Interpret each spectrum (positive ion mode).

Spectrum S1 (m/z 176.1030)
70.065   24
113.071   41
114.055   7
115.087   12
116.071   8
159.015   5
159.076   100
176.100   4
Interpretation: C6H13N3O3, seen as [M+H]+. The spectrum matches Citrulline, O=C(O)C(N)CCCNC(N)=O (MSI level 2). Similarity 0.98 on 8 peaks. Retention time: 39 s.
Peak assignments: 159.076: C6H11N2O3+ (loss of NH3) | 116.071: C5H10NO2+ (piece *CCCC(N)C(=O)O) | 115.087: C5H11N2O+ (loss of CH3NO2) | 114.055: C5H8NO2+ (loss of CH6N2O) | 113.071: C5H9N2O+ (loss of CH5NO2) | 70.065: C4H8N+

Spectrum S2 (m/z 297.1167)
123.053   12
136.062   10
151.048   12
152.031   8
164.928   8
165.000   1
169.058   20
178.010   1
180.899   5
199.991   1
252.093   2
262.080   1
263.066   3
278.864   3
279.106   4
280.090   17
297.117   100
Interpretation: Likely formula C10H18N4O5 ([M+Na]+, ion C10H18N4NaO5+). Estimated probability 0.98. Retention time: 39 s.
Possible structures for C10H18N4O5 [M+Na]+ (probability): H-Gln-Gln-OH, NC(=O)CCC(N)C(=O)NC(CCC(N)=O)C(=O)O: 49% | NC(=O)CCC(NC(=O)CCC(N)C(N)=O)C(=O)O (in silico): 3% | something else: 48%
Peak assignments: 297.117: precursor | 280.090: C10H15N3NaO5+ (loss of NH3) | 279.106: C10H16N4NaO4+ (loss of H2O) | 178.010: C6H5NNaO4+ | 169.058: C5H10N2NaO3+ | 152.031: C5H7NNaO3+ | 151.048: C5H8N2NaO2+ | 123.053: C4H8N2NaO+

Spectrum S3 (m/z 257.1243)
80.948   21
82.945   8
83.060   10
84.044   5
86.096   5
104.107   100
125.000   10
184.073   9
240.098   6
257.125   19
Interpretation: The ion is C10H17N4O4+. This ion alone may not settle the call. Estimated probability 0.98. Retention time: 40 s.
Peak assignments: 257.125: precursor | 240.098: C10H14N3O4+ (loss of NH3) | 104.107: C5H14NO+ | 86.096: C5H12N+ | 84.044: C4H6NO+ | 83.060: C4H7N2+

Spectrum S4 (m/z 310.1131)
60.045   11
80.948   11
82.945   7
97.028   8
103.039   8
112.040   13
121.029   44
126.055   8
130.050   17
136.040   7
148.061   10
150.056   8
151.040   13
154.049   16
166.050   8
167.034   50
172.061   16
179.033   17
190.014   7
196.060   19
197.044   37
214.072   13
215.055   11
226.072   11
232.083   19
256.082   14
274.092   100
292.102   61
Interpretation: Level 2: N-acetylneuraminate | C11H19NO9 | [M+H]+ | CC(=O)NC1C(O)CC(O)(C(=O)O)OC1C(O)C(O)CO Ambiguous: Aceneuramic acid (CC(=O)NC(C(O)CC(=O)C(=O)O)C(O)C(O)C(O)CO) fits too. Retention time: 42 s.
Peak assignments: 292.102: C11H18NO8+ (loss of H2O) | 274.092: C11H16NO7+ (loss of 2 H2O) | 226.072: C10H12NO5+ (loss of CH8O4) | 215.055: C9H11O6+ (loss of C2H9NO3) | 214.072: C9H12NO5+ (loss of C2H8O4) | 197.044: C9H9O5+ | 196.060: C9H10NO4+ | 179.033: C9H7O4+ | 172.061: C7H10NO4+ | 167.034: C8H7O4+ | 166.050: C8H8NO3+ | 151.040: C8H7O3+ | 136.040: C7H6NO2+ | 130.050: C5H8NO3+ | 126.055: C6H8NO2+ | 121.029: C7H5O2+ | 112.040: C5H6NO2+ | 103.039: C4H7O3+ | 60.045: C2H6NO+

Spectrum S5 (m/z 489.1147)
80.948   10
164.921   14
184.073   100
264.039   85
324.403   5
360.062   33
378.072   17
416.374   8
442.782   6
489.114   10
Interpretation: The ion is C14H27N4O11P2+. Estimated probability 0.96. Retention time: 42 s.
Peak assignments: 489.114: precursor | 378.072: C10H22NO10P2+ | 264.039: C5H16NO7P2+ | 184.073: C5H15NO4P+

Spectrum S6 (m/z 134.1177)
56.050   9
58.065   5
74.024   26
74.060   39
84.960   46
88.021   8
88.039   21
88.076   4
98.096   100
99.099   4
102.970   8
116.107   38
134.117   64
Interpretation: Likely formula C6H15NO2 ([M+H]+, ion C6H16NO2+). Estimated probability 0.91. Retention time: 45 s.
Possible structures for C6H15NO2 [M+H]+ (probability): Diisopropanolamine, CC(O)CNCC(C)O: 34% | 2-(propylamino)propane-1,1-diol, CCCNC(C)C(O)O: 15% | 3-(3-hydroxypropylamino)propan-1-ol, OCCCNCCCO: 5% | something else: 46%
Peak assignments: 134.117: precursor | 116.107: C6H14NO+ (loss of H2O) | 98.096: C6H12N+ (loss of 2 H2O) | 88.076: C4H10NO+ (loss of C2H6O) | 74.060: C3H8NO+ (loss of C3H8O) | 58.065: C3H8N+ (loss of C3H8O2) | 56.050: C3H6N+ (loss of C3H10O2)

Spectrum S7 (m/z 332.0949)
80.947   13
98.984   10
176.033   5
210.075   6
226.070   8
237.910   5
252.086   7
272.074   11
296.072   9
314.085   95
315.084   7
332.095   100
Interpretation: Level 3: C11H19NO9 | [M+Na]+ | N-acetylneuraminate or isomer | CC(=O)NC1C(O)CC(O)(C(=O)O)OC1C(O)C(O)CO. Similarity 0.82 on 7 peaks. Retention time: 48 s.
Peak assignments: 332.095: precursor | 314.085: C11H17NNaO8+ (loss of H2O) | 272.074: C9H15NNaO7+ (loss of C2H4O2) | 226.070: C10H12NO5+ | 210.075: C10H12NO4+

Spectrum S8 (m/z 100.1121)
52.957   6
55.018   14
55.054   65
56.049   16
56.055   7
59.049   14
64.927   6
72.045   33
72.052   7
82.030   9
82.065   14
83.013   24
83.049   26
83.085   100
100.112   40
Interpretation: The ion is C6H14N+. This ion alone may not settle the call. Estimated probability 0.92. Retention time: 56 s.
Peak assignments: 100.112: precursor | 83.085: C6H11+ (loss of NH3) | 56.049: C3H6N+ (loss of C3H8) | 55.054: C4H7+ (loss of C2H7N)

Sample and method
Species: Mus musculus
Instrument: Q Exactive HF
Sample: material: pancreatic islets
Project: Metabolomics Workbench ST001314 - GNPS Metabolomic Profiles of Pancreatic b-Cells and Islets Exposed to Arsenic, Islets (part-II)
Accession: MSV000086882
